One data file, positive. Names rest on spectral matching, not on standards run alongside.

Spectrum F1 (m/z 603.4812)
95.085:4[C7H11+] 109.102:5[C8H13+] 135.116:5[C10H15+] 387.398:5 405.409:13[C28H53O+] 406.412:5 423.420:100[C28H55O2+] 424.422:33 425.426:6 441.429:5[C28H57O3+]
Result: C34H67O8+; most likely C34H66O8 as [M+H]+. No structure assigned. Class: Fatty Acyls. tR 8.5 min.

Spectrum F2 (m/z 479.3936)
133.087:16 134.091:8 135.086:5 177.112:35 195.119:6 221.137:7 239.151:10 283.174:100[C12H27O7+] 284.175:11
Result: Composition C26H55O7+; not identified further. Another ion of the same compound would help confirm this. tR 7.8 min.

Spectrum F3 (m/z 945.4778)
135.080:45[C9H11O+] 136.083:6 173.096:7[C12H13O+] 209.117:100[C12H17O3+] 210.120:16 325.180:16[C21H25O3+] 493.257:47[C30H37O6+] 494.260:17 777.398:23[C48H57O9+] 778.404:11
Result: C57H69O12+; most likely C57H68O12 as [M+H]+. No structure assigned. Class: Benzene and substituted derivatives. tR 6.3 min.
Structure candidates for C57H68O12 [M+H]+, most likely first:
CC(C)(c1ccc(OCC(O)CO)cc1)c1ccc(OCC(O)COc2ccc(C(C)(C)c3ccc(OCC(O)COc4ccc(C(C)(C)c5ccc(OCC(O)CO)cc5)cc4)cc3)cc2)cc1 (in silico) 19%
CC(C)(c1ccc(O)cc1)c1ccc(OCC(O)COCC(O)COc2ccc(C(C)(C)c3ccc(OCC(O)COc4ccc(C(C)(C)c5ccc(OCC(O)CO)cc5)cc4)cc3)cc2)cc1 (in silico) 3%
not listed 78%

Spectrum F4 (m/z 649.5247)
109.101:11[C8H13+] 137.133:11[C10H17+] 415.427:23 433.439:59 434.443:21 451.450:23[C30H59O2+] 469.462:29[C30H61O3+] 470.466:8 487.472:100[C30H63O4+] 488.474:35
Result: C36H73O9+; most likely C36H72O9 as [M+H]+. No structure assigned. Class: Fatty Acyls. tR 7.7 min.
Structure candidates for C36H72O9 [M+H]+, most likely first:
1-(O-glucopyranosyl)-(1,3R,27S,29R)-triacontanetetrol, CC(O)CC(O)CCCCCCCCCCCCCCCCCCCCCCCC(O)CCOC1OC(CO)C(O)C(O)C1O 44%
not listed 56%

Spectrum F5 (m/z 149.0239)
93.034:2[C6H5O+] 121.028:17[C7H5O2+] 149.024:100[C8H5O3+ (precursor)]
Result: Composition C8H5O3+; not identified further. tR 10.0 min.

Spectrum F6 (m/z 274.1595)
105.070:13[C8H9+] 106.073:3 166.077:3 170.095:3 180.081:3[C13H10N+] 181.088:3 182.097:58[C13H12N+] 183.101:10 197.117:4 274.159:100[C20H20N+ (precursor)]
Result: C20H20N+; most likely C20H19N as [M+H]+. No structure assigned. Class: Benzene and substituted derivatives. tR 6.9 min.

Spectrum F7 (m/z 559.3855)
121.065:18[C8H9O+] 133.086:33[C6H13O3+] 147.081:15[C10H11O+] 177.113:43[C8H17O4+] 233.189:33[C16H25O+] 277.216:49[C18H29O2+] 321.242:21[C20H33O3+] 447.259:48[C22H39O9+] 448.262:15 559.384:100[C30H55O9+ (precursor)]
Result: C30H55O9+; most likely C30H54O9 as [M+H]+. No structure assigned. tR 5.4 min.
Structure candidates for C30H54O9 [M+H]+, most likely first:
Anapoe-X-114, CC(C)(C)CC(C)(C)c1ccc(OCCOCCOCCOCCOCCOCCOCCOCCO)cc1 46%
not listed 54%

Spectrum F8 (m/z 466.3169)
199.148:13[C15H19+] 209.133:17[C16H17+] 227.143:15[C16H19O+] 319.242:13[C24H31+] 337.252:33[C24H33O+] 412.285:100[C26H38NO3+] 413.287:24 430.295:53[C26H40NO4+] 431.298:13 448.304:16[C26H42NO5+]
Result: Level 2: glycocholic acid | C26H43NO6 | [M+H]+ | CC(CCC(O)=NCC(=O)O)C1CCC2C3C(O)CC4CC(O)CCC4(C)C3CC(O)C12C. Class: Steroids and steroid derivatives. tR 3.0 min.

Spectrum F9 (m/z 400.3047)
121.065:15[C8H9O+] 233.189:7 239.237:10[C16H31O+] 271.155:100[C14H23O5+] 272.159:18 296.295:23[C19H38NO+] 297.298:8 383.280:29[C22H39O5+] 384.280:9 400.307:9[C22H42NO5+ (precursor)]
Result: Composition C22H42NO5+; not identified further. Class: Benzene and substituted derivatives. tR 5.7 min.

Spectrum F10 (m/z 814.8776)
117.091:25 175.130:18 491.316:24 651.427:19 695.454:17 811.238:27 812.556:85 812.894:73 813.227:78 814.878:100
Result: Unassigned. tR 10.2 min.

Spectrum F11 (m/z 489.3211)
107.049:7[C7H7O+] 131.107:3 135.081:49[C9H11O+] 136.083:7 173.098:3 191.108:4 209.118:7[C12H17O3+] 265.180:100[C16H25O3+] 266.182:17
Result: Composition C29H45O6+; not identified further. Class: Benzene and substituted derivatives. tR 6.8 min.

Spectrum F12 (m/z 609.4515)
121.103:11 135.118:15 145.103:11 163.147:10[C12H19+] 175.148:14[C13H19+] 285.221:10[C20H29O+] 307.228:56[C19H31O3+] 308.227:12 359.257:12[C23H35O3+] 609.451:100[C39H61O5+ (precursor)]
Result: Composition C39H61O5+; not identified further. tR 9.9 min.

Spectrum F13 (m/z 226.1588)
106.066:2[C7H8N+] 108.089:1 119.072:1 133.091:1 134.096:35[C9H12N+] 135.100:4 148.112:2[C10H14N+] 149.124:1 170.096:4[C12H12N+] 226.159:100[C16H20N+ (precursor)]
Result: Composition C16H20N+; not identified further. Class: Benzene and substituted derivatives. tR 6.7 min.

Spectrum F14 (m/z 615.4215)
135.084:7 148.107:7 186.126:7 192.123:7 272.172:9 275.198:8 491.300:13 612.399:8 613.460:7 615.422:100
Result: Unknown. tR 7.4 min.

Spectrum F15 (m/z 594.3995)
135.081:46[C9H11O+] 136.085:8 173.095:30[C12H13O+] 191.108:9[C12H15O2+] 253.144:8[C14H21O4+] 309.206:100[C18H29O4+] 310.208:24 577.372:21[C33H53O8+] 578.377:12[C33H54O8+•] 594.396:8[C33H56NO8+ (precursor)]
Result: C33H56NO8+; most likely C33H52O8 as [M+NH4]+. No structure assigned. Class: Benzene and substituted derivatives. tR 6.5 min.
Structure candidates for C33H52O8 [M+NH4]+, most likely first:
CCCCOCCOCC(O)COc1ccc(C(C)(C)c2ccc(OCC(O)COCCOCCCC)cc2)cc1 (in silico) 21%
not listed 79%

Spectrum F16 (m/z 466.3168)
158.081:12[C7H12NO3+ (piece *C(C)CCC(O)=NCC(=O)O)] 213.163:13[C16H21+] 227.142:10[C16H19O+] 319.242:16[C24H31+] 337.253:26[C24H33O+] 412.285:100[C26H38NO3+] 413.288:27 430.296:50[C26H40NO4+] 431.299:14 448.305:10[C26H42NO5+]
Result: [M+H]+, C26H43NO6, CC(CCC(O)=NCC(=O)O)C1CCC2C3C(O)CC4CC(O)CCC4(C)C3CC(O)C12C, glycocholic acid [level 2]. Compound class: Lipids and lipid-like molecules / Steroids and steroid derivatives. tR 3.0 min.

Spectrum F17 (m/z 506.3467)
107.050:5[C7H7O+] 131.107:14[C7H15O2+] 135.080:63[C9H11O+] 136.082:8 191.105:8[C12H15O2+] 209.117:14[C12H17O3+] 265.180:100[C16H25O3+] 266.183:28 489.320:14[C29H45O6+] 490.324:5
Result: C29H48NO6+; most likely C29H44O6 as [M+NH4]+. No structure assigned. Class: Benzene and substituted derivatives. tR 6.8 min.
Structure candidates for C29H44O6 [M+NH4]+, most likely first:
CCCCOCC(O)COc1ccc(C(C)(C)c2ccc(OCC(O)COCCCC)cc2)cc1 30%
CC(C)COCC(O)COc1ccc(C(C)(C)c2ccc(OCC(O)COCC(C)C)cc2)cc1 (in silico) 7%
not listed 63%

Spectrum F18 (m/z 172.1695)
116.107:8[C6H14NO+] 128.146:1 130.159:10[C8H20N+] 131.165:1 172.170:100[C10H22NO+ (precursor)]
Result: C10H22NO+; most likely C10H21NO as [M+H]+. No structure assigned. Class: Carboxylic acids and derivatives. tR 3.3 min.
Structure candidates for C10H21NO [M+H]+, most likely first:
N,N-Dibutylacetamide, CCCCN(CCCC)C(C)=O 38%
not listed 62%

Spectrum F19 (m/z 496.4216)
133.086:10 134.088:3 177.113:6 195.124:4 239.150:2 283.175:100[C12H27O7+] 284.178:15 479.392:6[C26H55O7+] 494.560:3 496.418:12[C26H58NO7+ (precursor)]
Result: C26H58NO7+; most likely C26H54O7 as [M+NH4]+. No structure assigned. tR 7.7 min.
Structure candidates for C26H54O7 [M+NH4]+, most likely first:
3,6,9,12,15,18-Hexaoxadotriacontan-1-ol, CCCCCCCCCCCCCCOCCOCCOCCOCCOCCOCCO 28%
CCCCCCCCCCCCC(C)OCCOCCOCCOCCOCCOCCO (in silico) 5%
not listed 67%

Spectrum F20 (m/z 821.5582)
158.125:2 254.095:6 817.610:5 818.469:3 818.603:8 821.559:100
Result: Not annotated. tR 6.4 min.

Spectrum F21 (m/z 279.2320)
95.086:12[C7H11+] 109.102:29[C8H13+] 123.117:13[C9H15+] 137.132:12[C10H17+] 151.147:10[C11H19+] 165.126:9 209.153:15[C13H21O2+] 223.169:14[C14H23O2+] 261.222:11[C18H29O+] 279.232:100[C18H31O2+ (precursor)]
Result: Composition C18H31O2+; not identified further. tR 7.4 min.

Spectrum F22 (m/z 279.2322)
95.085:13[C7H11+] 109.101:22[C8H13+] 123.117:23[C9H15+] 137.132:12[C10H17+] 163.145:6 187.149:7 223.170:10[C14H23O2+] 243.210:8[C18H27+] 261.222:15[C18H29O+] 279.232:100[C18H31O2+ (precursor)]
Result: Composition C18H31O2+; not identified further. tR 7.5 min.

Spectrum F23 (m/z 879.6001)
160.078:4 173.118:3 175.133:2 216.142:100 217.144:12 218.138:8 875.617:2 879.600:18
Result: Not annotated. tR 9.4 min.

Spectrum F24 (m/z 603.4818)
107.087:4 109.101:5[C8H13+] 361.379:5 387.397:8 405.408:14[C28H53O+] 406.410:8 423.420:100[C28H55O2+] 424.423:31 425.423:6 441.431:6[C28H57O3+]
Result: C34H67O8+; most likely C34H66O8 as [M+H]+. No structure assigned. Class: Fatty Acyls. tR 8.7 min.

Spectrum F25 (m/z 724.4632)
105.033:10[C7H5O+] 121.066:3 147.082:3 149.060:100[C9H9O2+] 150.064:10 165.091:3 233.191:6[C16H25O+] 277.215:6[C18H29O2+] 497.349:2 724.463:53[C39H66NO11+ (precursor)]
Result: C39H66NO11+; most likely C39H62O11 as [M+NH4]+. No structure assigned. Class: Benzene and substituted derivatives. tR 7.9 min.
Structure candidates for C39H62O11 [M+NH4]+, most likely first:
CCCCCCCCc1ccc(OCCOCCOCCOCCOCCOCCOCCOCCOCCOC(=O)c2ccccc2)cc1 43%
CC(C)(C)CC(C)(C)c1ccc(OCCOCCOCCOCCOCCOCCOCCOCCOCCOC(=O)c2ccccc2)cc1 (in silico) 8%
not listed 49%

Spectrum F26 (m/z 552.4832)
125.133:5[C9H17+] 133.085:15 177.113:14 283.176:26[C12H27O7+] 341.341:6 535.457:100[C30H63O7+] 535.544:6 536.459:34 537.463:12 552.481:41[C30H66NO7+ (precursor)]
Result: C30H66NO7+; most likely C30H62O7 as [M+NH4]+. No structure assigned. Class: Organooxygen compounds. tR 10.2 min.
Structure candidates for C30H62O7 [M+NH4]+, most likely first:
CCCCCCCCCCCCCCCCCCOCCOCCOCCOCCOCCOCCO 49%
not listed 51%

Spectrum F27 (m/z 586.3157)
133.065:30[C9H9O+] 135.081:100[C9H11O+] 136.083:21 173.096:19[C12H13O+] 285.149:18[C18H21O3+] 325.181:13[C21H25O3+] 419.219:16[C27H31O4+] 569.287:96[C36H41O6+] 570.293:25 586.311:27[C36H44NO6+ (precursor)]
Result: C36H44NO6+; most likely C36H40O6 as [M+NH4]+. No structure assigned. Class: Benzene and substituted derivatives. tR 6.0 min.
Structure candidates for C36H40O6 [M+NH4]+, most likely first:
CC(C)(c1ccc(O)cc1)c1ccc(OCC(O)COc2ccc(C(C)(C)c3ccc(OCC4CO4)cc3)cc2)cc1 34%
CC1(C)c2ccc(cc2)OCC(O)COc2ccc(cc2)C(C)(C)c2ccc(cc2)OCC(O)COc2ccc1cc2 24%
not listed 42%

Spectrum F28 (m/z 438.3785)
133.087:24 151.091:5 177.111:20 239.149:100[C10H23O6+] 240.152:16 359.125:5 421.347:14 422.351:8
Result: C23H52NO6+; most likely C23H48O6 as [M+NH4]+. No structure assigned. Class: Organooxygen compounds. tR 7.2 min.
Structure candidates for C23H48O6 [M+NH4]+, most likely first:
2-[2-[2-[2-(2-tridecoxyethoxy)ethoxy]ethoxy]ethoxy]ethanol, CCCCCCCCCCCCCOCCOCCOCCOCCOCCO 16%
CCCCCCCCCCCC(C)OCCOCCOCCOCCOCCO (in silico) 12%
not listed 72%

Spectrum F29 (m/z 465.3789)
133.086:30 134.088:6 151.095:2 177.110:38 195.122:13[C8H19O5+] 221.137:3 239.151:6 240.147:3 283.174:100[C12H27O7+] 284.178:17
Result: C25H53O7+; most likely C25H52O7 as [M+H]+. No structure assigned. Class: Organooxygen compounds. tR 7.1 min.
Structure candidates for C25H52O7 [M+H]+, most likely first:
CCCCCCCCCCCCCOCCOCCOCCOCCOCCOCCO 8%
CCCCCCCCC(CCCC)OCCOCCOCCOCCOCCOCCO 4%
CCCCCCCC(CCCCC)OCCOCCOCCOCCOCCOCCO 4%
CCCCCCCCCCCC(C)OCCOCCOCCOCCOCCOCCO (in silico) 3%
not listed 81%

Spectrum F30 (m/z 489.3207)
107.051:14 135.081:52[C9H11O+] 136.082:9 191.105:8 209.117:19[C12H17O3+] 210.118:9 265.180:100[C16H25O3+] 266.184:15 487.354:9 489.322:15[C29H45O6+ (precursor)]
Result: C29H45O6+; most likely C29H44O6 as [M+H]+. No structure assigned. Class: Benzene and substituted derivatives. tR 6.7 min.
Structure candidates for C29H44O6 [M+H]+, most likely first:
CCCCOCC(O)COc1ccc(C(C)(C)c2ccc(OCC(O)COCCCC)cc2)cc1 30%
CC(C)COCC(O)COc1ccc(C(C)(C)c2ccc(OCC(O)COCC(C)C)cc2)cc1 (in silico) 8%
not listed 62%

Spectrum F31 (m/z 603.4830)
95.085:3 109.100:5[C8H13+] 135.117:4 387.398:6 405.410:13[C28H53O+] 406.411:3 423.421:100[C28H55O2+] 424.423:28 425.425:5 441.431:6[C28H57O3+]
Result: C34H67O8+; most likely C34H66O8 as [M+H]+. No structure assigned. Class: Fatty Acyls. tR 8.6 min.

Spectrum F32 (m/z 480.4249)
133.086:25 177.109:18 239.148:30[C10H23O6+] 240.151:9 269.280:7 313.310:15 357.338:7 463.400:100[C26H55O6+] 464.402:23 480.426:15[C26H58NO6+ (precursor)]
Result: C26H58NO6+; most likely C26H54O6 as [M+NH4]+. No structure assigned. Class: Organooxygen compounds. tR 9.2 min.
Structure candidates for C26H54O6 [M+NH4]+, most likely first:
2-[2-[2-[2-(2-hexadecoxyethoxy)ethoxy]ethoxy]ethoxy]ethanol, CCCCCCCCCCCCCCCCOCCOCCOCCOCCOCCO 46%
not listed 54%

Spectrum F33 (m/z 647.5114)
109.101:11[C8H13+] 413.413:17 431.425:48 432.428:14 449.437:100[C30H57O2+] 450.440:28 467.447:58[C30H59O3+] 468.450:23 485.457:89[C30H61O4+] 486.461:29
Result: C36H71O9+; most likely C36H70O9 as [M+H]+. No structure assigned. Class: Fatty Acyls. tR 7.9 min.

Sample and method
Organism or sample type: Cyanobacteria
Mass spectrometer: maXis
Study: Cyanobacteria Plate 32 33 34
Repository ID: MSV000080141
